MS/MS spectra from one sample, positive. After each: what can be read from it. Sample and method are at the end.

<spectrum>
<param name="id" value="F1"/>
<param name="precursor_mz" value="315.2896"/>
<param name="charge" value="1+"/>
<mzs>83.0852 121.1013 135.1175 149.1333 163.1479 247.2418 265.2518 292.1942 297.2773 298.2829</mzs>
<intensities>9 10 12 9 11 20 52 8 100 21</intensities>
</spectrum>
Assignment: Main product ions: 297.2773 C19H37O2+, 265.2518 C18H33O+, 247.2418 C18H31+. Likely formula C19H38O3 ([M+H]+, ion C19H39O3+). Class: Fatty Acyls. Estimated probability 0.98. Elutes at 578 s.

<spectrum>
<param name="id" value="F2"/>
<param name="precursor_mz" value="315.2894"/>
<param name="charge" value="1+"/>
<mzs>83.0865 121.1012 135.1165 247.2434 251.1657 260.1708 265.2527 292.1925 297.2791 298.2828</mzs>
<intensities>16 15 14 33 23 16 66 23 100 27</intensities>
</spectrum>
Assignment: Peaks explained: 297.2791 C19H37O2+, 265.2527 C18H33O+. Likely formula C19H38O3 ([M+H]+, ion C19H39O3+). Class: Fatty Acyls. Estimated probability 0.97. Elutes at 579 s.

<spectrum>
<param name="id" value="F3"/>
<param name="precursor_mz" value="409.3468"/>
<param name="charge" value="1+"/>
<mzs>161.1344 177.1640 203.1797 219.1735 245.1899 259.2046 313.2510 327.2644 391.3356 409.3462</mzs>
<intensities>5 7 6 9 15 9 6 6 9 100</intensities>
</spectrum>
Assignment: Main product ions: 391.3356 C29H43+, 245.1899 C17H25O+, 219.1735 C15H23O+. The ion is C29H45O+. Estimated probability 0.99. Elutes at 581 s.

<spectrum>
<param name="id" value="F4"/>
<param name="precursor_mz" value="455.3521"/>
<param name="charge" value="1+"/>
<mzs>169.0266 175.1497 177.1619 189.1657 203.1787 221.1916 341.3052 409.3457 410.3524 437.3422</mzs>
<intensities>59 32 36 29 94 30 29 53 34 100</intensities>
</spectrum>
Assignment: Peaks explained: 437.3422 C30H45O2+, 409.3457 C29H45O+, 341.3052 C21H41O3+, 221.1916 C15H25O+, 203.1787 C15H23+. The ion is C30H47O3+. Class: Prenol lipids. Estimated probability 1.00. Elutes at 582 s.
Ranked candidates: Betulonic acid, C=C(C)C1CCC2(C(=O)O)CCC3(C)C(CCC4C5(C)CCC(=O)C(C)(C)C5CCC43C)C12 as [M+H]+ 0.16 | oleanonic acid, CC1(C)CCC2(C(=O)O)CCC3(C)C(=CCC4C5(C)CCC(=O)C(C)(C)C5CCC43C)C2C1 as [M+H]+ 0.10 | Hederagenin, CC1(C)CCC2(C(=O)O)CCC3(C)C(=CCC4C5(C)CCC(O)C(C)(CO)C5CCC43C)C2C1 as [M+H-H2O]+ 0.07 | Ursonic acid, CC1CCC2(C(=O)O)CCC3(C)C(=CCC4C5(C)CCC(=O)C(C)(C)C5CCC43C)C2C1C as [M+H]+ 0.04 | 3-oxo-12-oleanen-28-oic acid, CC1(C)CCC2(C(=O)O)CCC3(C)C(=CCC4C5(C)CC(=O)CC(C)(C)C5CCC43C)C2C1 as [M+H]+ 0.03 | not listed 0.60

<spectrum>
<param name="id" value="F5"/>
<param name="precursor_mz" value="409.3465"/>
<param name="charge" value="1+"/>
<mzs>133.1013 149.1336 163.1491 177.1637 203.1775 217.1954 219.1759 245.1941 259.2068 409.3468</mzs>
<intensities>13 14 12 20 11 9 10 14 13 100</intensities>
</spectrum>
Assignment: Fragments: 259.2068 C18H27O+, 177.1637 C13H21+, 149.1336 C11H17+, 133.1013 C10H13+. The ion is C29H45O+. Estimated probability 0.99. Co-elutes with F4, which gives this ion as a fragment: possibly formed in the source. Elutes at 584 s.

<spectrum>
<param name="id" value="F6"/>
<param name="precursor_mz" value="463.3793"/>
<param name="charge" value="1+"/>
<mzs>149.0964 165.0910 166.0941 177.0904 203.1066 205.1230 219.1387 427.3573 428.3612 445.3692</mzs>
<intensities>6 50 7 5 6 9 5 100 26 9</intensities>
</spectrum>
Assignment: Fragments: 427.3573 C29H47O2+, 165.0910 C10H13O2+. The ion is C29H51O4+. Estimated probability 1.00. Elutes at 587 s.

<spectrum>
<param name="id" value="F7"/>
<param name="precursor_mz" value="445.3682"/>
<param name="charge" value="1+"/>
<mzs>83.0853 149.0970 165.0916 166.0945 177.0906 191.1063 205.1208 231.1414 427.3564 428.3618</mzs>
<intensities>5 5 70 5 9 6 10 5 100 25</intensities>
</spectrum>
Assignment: Main product ions: 427.3564 C29H47O2+, 205.1208 C13H17O2+, 177.0906 C11H13O2+, 165.0916 C10H13O2+. The ion is C29H49O3+. Class: Prenol lipids. Estimated probability 1.00. Elutes at 588 s.

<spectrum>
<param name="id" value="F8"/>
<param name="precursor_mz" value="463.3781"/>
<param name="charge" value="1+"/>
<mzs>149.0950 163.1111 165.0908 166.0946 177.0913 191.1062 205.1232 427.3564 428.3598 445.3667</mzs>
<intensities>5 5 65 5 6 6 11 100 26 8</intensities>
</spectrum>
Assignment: Fragments: 427.3564 C29H47O2+, 205.1232 C13H17O2+, 165.0908 C10H13O2+. The ion is C29H51O4+. Estimated probability 1.00. Elutes at 589 s.

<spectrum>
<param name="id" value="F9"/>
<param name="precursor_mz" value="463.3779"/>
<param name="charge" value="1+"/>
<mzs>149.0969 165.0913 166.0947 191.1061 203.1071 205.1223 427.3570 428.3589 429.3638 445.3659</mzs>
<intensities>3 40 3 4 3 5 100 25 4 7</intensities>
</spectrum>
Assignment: Main product ions: 427.3570 C29H47O2+, 165.0913 C10H13O2+. The ion is C29H51O4+. Class: Prenol lipids. Estimated probability 1.00. Elutes at 590 s.

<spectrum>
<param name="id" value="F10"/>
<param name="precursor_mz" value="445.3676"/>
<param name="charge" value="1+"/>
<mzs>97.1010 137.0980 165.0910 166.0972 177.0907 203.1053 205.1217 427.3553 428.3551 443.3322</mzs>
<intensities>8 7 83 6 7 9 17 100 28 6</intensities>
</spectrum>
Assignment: Assigned ions: 427.3553 C29H47O2+, 205.1217 C13H17O2+, 203.1053 C13H15O2+, 177.0907 C11H13O2+, 165.0910 C10H13O2+, 97.1010 C7H13+. The ion is C29H49O3+. Class: Prenol lipids. Estimated probability 1.00. Elutes at 590 s.
Ranked candidates for C29H48O3 [M+H]+: Cc1c(C)c2c(c(C)c1O)CCC(C)(CCCC(C)CCCC(C)CCCC(C)C=O)O2 (in silico) 0.09 | CC(C)=CCCC(C)CCCC(C)CCCC(C)(O)CCC1=C(C)C(=O)C(C)=C(C)C1=O 0.03 | not listed 0.88

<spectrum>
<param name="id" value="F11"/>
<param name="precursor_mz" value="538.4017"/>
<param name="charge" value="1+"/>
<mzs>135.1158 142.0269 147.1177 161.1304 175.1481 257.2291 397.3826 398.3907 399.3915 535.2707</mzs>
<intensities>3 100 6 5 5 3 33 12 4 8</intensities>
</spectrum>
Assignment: Fragment formulas: 397.3826 C29H49+, 175.1481 C13H19+, 147.1177 C11H15+, 142.0269 C2H9NO4P+. Likely formula C31H56NO4P ([M+H]+, ion C31H57NO4P+). Estimated probability 0.73. Elutes at 592 s.
Ranked candidates for C31H56NO4P [M+H]+: CCC(CCC(C)C1CCC2C3CC=C4CC(OP(=O)(O)OCCN)CCC4(C)C3CCC12C)C(C)C 0.30 | not listed 0.70

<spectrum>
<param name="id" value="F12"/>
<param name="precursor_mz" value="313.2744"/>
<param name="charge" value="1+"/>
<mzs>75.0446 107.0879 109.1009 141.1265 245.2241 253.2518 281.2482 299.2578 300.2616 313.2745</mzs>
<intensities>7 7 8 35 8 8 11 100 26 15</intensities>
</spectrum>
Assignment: Fragment formulas: 299.2578 C18H35O3+, 281.2482 C18H33O2+, 253.2518 C17H33O+, 141.1265 C9H17O+, 109.1009 C8H13+, 75.0446 C3H7O2+. Likely formula C19H36O3 ([M+H]+, ion C19H37O3+). Class: Fatty Acyls. Estimated probability 0.92. Elutes at 594 s.

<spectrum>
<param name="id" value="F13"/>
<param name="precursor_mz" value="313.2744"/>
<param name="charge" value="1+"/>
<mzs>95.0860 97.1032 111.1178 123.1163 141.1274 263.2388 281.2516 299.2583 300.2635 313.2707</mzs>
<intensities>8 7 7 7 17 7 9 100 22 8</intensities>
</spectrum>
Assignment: Fragment formulas: 299.2583 C18H35O3+, 141.1274 C9H17O+. Likely formula C19H36O3 ([M+H]+, ion C19H37O3+). Class: Fatty Acyls. Estimated probability 0.93. Elutes at 595 s.

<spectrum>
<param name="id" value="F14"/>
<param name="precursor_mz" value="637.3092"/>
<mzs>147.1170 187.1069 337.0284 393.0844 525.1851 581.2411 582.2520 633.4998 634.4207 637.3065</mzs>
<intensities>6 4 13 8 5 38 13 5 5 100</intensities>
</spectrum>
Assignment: No confident match or formula. Elutes at 598 s.

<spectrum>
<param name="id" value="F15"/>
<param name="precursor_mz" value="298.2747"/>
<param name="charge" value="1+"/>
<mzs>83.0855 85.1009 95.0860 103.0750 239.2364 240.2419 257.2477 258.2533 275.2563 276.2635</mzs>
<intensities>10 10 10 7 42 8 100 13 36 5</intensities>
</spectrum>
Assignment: Assigned ions: 257.2477 C16H33O2+, 239.2364 C16H31O+. The ion is C18H36NO2+. Estimated probability 0.95. Elutes at 601 s.

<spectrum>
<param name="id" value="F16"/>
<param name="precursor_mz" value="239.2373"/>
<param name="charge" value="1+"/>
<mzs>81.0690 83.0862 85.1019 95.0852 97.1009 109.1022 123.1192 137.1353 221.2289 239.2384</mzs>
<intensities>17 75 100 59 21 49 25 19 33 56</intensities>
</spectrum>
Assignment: The ion is C16H31O+. Class: Fatty Acyls. Possibly formed in the source. Estimated probability 1.00. Elutes at 602 s.

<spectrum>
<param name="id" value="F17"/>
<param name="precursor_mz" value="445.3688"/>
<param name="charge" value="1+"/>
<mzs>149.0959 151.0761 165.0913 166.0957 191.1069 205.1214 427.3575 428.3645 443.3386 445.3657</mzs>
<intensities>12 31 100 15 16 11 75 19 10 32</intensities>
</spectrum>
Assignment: Fragment formulas: 427.3575 C29H47O2+, 165.0913 C10H13O2+, 151.0761 C9H11O2+. The ion is C29H49O3+. Class: Prenol lipids. Estimated probability 1.00. Elutes at 602 s.

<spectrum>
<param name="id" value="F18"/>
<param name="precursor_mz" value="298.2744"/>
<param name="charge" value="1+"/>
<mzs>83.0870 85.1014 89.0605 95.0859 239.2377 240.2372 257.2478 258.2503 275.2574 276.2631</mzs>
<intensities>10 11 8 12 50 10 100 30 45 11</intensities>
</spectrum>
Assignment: Fragments: 257.2478 C16H33O2+, 239.2377 C16H31O+, 95.0859 C7H11+, 85.1014 C6H13+. The ion is C18H36NO2+. Estimated probability 0.95. Elutes at 602 s.

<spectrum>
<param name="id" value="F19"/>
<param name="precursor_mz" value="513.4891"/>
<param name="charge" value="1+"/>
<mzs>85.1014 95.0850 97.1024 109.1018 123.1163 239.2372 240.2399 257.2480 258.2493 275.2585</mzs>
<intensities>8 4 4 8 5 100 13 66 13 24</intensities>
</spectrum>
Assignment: The ion is C32H65O4+. Estimated probability 0.96. Elutes at 602 s.

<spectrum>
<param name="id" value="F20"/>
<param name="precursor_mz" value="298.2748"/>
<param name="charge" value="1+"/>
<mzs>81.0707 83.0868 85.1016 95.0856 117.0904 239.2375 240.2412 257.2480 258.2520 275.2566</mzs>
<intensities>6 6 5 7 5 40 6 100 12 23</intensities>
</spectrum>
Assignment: Main product ions: 257.2480 C16H33O2+, 239.2375 C16H31O+. The ion is C18H36NO2+. Estimated probability 0.95. Elutes at 603 s.

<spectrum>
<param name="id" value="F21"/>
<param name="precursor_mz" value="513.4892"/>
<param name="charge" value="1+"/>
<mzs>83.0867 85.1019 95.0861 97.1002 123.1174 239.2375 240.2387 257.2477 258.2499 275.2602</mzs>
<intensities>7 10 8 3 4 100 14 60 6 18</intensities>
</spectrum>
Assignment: Main product ions: 275.2602 C16H35O3+, 257.2477 C16H33O2+, 239.2375 C16H31O+, 95.0861 C7H11+, 85.1019 C6H13+, 83.0867 C6H11+. The ion is C32H65O4+. Class: Fatty Acyls. Estimated probability 1.00. Elutes at 603 s.

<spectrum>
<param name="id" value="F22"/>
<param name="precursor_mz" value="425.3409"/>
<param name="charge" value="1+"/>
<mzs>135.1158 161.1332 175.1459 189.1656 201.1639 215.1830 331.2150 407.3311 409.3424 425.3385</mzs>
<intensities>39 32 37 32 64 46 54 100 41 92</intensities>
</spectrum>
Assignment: Fragment formulas: 407.3311 C29H43O+, 201.1639 C15H21+, 135.1158 C10H15+. The ion is C29H45O2+. Estimated probability 1.00. Elutes at 605 s.

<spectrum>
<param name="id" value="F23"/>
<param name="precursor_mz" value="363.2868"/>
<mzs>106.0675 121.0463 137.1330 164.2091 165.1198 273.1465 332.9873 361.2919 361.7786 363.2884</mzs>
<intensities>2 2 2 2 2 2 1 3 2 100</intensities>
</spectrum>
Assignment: Not annotated. Elutes at 606 s.

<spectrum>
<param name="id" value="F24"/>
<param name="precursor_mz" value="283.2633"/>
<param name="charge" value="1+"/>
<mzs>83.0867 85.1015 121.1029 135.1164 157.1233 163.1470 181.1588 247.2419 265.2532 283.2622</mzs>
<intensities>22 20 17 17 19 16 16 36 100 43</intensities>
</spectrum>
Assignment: Fragments: 265.2532 C18H33O+, 247.2419 C18H31+, 157.1233 C9H17O2+, 135.1164 C10H15+, 85.1015 C6H13+, 83.0867 C6H11+. The ion is C18H35O2+. Estimated probability 1.00. Elutes at 612 s.

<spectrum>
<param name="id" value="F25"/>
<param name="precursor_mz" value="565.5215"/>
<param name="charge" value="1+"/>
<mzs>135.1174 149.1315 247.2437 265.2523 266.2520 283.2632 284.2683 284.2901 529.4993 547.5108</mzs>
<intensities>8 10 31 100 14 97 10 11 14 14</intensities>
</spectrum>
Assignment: Main product ions: 547.5108 C36H67O3+, 529.4993 C36H65O2+, 283.2632 C18H35O2+, 265.2523 C18H33O+, 247.2437 C18H31+, 149.1315 C11H17+. The ion is C36H69O4+. Estimated probability 1.00. Elutes at 613 s.

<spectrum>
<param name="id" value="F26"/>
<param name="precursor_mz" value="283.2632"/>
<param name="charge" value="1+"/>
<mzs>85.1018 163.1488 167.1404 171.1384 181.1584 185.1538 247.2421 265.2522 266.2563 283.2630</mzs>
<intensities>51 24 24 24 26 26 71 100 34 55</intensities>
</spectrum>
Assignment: The ion is C18H35O2+. Estimated probability 1.00. Elutes at 614 s.

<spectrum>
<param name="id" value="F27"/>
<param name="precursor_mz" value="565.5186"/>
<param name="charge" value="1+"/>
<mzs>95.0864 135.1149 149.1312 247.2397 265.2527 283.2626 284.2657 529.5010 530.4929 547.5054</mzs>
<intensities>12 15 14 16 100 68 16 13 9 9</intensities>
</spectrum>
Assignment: Fragment formulas: 283.2626 C18H35O2+, 265.2527 C18H33O+. The ion is C36H69O4+. Class: Fatty Acyls. Estimated probability 1.00. Elutes at 614 s.

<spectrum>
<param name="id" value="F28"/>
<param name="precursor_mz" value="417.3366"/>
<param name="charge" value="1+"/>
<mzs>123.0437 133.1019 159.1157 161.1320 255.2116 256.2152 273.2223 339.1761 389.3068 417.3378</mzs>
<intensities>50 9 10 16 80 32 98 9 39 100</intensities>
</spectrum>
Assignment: Assigned ions: 389.3068 C25H41O3+, 273.2223 C19H29O+, 255.2116 C19H27+, 123.0437 C7H7O2+. The ion is C27H45O3+. Class: Steroids and steroid derivatives. Estimated probability 1.00. Elutes at 616 s.
Ranked candidates for C27H44O3 [M+H]+: Tigogenin, CC1CCC2(OC1)OC1CC3C4CCC5CC(O)CCC5(C)C4CCC3(C)C1C2C 0.25 | CC1=C(CCC(C)CO)OC2CC3C4CCC5CC(O)CCC5(C)C4CCC3(C)C12 0.11 | CC1CCC2(OC1)OC1CC3C4CCC5CCC(O)CC5(C)C4CCC3(C)C1C2C 0.10 | CC1CCC2(OC1)OC1CC3C4CCC5CCCCC5(C)C4CC(O)C3(C)C1C2C 0.03 | CC1CCC2(OC1)OC1CC3C4CCC5C(O)CCCC5(C)C4CCC3(C)C1C2C 0.03 | not listed 0.48

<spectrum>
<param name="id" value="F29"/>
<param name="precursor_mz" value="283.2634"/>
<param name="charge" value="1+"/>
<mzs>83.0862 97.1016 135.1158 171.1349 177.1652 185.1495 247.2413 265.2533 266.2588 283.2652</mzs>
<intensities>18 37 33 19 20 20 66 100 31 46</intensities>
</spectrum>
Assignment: Fragments: 265.2533 C18H33O+, 247.2413 C18H31+, 135.1158 C10H15+, 97.1016 C7H13+, 83.0862 C6H11+. The ion is C18H35O2+. Estimated probability 1.00. Elutes at 618 s.

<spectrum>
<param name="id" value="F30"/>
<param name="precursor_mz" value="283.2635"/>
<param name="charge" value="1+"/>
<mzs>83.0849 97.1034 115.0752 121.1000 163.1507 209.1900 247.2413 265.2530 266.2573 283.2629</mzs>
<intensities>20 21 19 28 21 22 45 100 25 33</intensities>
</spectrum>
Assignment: Fragments: 265.2530 C18H33O+, 247.2413 C18H31+, 209.1900 C14H25O+, 121.1000 C9H13+. The ion is C18H35O2+. Estimated probability 1.00. Elutes at 619 s.

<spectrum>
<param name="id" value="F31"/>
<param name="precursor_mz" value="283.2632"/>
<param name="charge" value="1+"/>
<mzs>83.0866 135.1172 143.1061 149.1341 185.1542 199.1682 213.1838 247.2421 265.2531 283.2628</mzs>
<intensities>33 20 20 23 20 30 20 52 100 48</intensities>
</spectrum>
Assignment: Peaks explained: 265.2531 C18H33O+, 247.2421 C18H31+. The ion is C18H35O2+. Estimated probability 1.00. Elutes at 620 s.

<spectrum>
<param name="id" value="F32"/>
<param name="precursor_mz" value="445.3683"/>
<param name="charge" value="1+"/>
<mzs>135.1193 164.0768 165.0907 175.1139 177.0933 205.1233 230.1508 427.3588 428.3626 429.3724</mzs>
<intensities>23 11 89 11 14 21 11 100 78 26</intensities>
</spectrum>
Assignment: Peaks explained: 427.3588 C29H47O2+, 165.0907 C10H13O2+. The ion is C29H49O3+. Estimated probability 0.94. Elutes at 651 s.

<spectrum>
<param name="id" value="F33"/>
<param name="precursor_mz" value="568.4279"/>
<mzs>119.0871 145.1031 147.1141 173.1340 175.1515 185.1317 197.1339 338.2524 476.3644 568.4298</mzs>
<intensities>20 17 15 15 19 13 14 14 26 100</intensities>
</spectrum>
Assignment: Unassigned. Elutes at 678 s.

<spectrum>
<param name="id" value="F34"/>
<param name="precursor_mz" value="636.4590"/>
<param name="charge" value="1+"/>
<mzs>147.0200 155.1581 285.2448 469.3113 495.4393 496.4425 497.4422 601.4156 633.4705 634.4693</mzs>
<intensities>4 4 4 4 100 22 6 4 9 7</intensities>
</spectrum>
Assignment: Level 3: PE 28:0 | C33H66NO8P | [M+H]+. Elutes at 706 s.

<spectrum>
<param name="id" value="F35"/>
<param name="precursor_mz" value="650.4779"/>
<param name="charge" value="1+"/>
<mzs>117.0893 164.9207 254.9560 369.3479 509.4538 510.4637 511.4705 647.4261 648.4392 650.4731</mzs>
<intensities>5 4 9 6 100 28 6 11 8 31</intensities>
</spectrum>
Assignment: [M+H]+ of PE 29:0, C34H68NO8P (rule-based lipid annotation). Elutes at 726 s.

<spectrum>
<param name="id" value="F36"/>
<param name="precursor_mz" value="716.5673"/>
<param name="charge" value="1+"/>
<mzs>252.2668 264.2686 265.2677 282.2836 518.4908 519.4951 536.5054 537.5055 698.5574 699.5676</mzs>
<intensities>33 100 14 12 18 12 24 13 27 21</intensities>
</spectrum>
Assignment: Losses: H2O (water) to 698.5574. Diagnostic: 264.2686 d18:1 sphingoid base. C40H77NO9, [M+H]+: HexCer 34:1;O3 or an isomer (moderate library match). (hexosylceramide). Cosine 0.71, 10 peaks. Elutes at 726 s.

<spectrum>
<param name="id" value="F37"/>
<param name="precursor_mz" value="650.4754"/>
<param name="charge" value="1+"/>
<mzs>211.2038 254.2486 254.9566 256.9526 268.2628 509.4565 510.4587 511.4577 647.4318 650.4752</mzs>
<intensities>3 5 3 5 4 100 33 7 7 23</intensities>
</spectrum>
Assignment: Main product ions: 509.4565 C32H61O4+, 254.2486 C16H32NO+. phosphatidylethanolamine; PE 29:0; C34H68NO8P; [M+H]+. Elutes at 729 s.

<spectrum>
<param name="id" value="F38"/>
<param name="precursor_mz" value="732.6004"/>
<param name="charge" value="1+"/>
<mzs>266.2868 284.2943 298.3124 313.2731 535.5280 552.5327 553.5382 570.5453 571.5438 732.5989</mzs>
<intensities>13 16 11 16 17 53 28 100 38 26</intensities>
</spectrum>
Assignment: Fragment formulas: 571.5438 C39H71O2+, 570.5453 C35H72NO4+, 553.5382 C39H69O+, 552.5327 C35H70NO3+. Likely formula C41H81NO9 ([M+H]+, ion C41H82NO9+). Class: Sphingolipids. Estimated probability 0.94. Elutes at 738 s.

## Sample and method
Organism: Mus musculus
Acquired on: maXis
Study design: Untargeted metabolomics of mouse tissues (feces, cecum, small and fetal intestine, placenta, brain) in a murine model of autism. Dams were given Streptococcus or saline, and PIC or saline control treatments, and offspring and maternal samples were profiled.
Sample: material: cecum; treatment: control with PIC
Study: CalTech murine model autism study
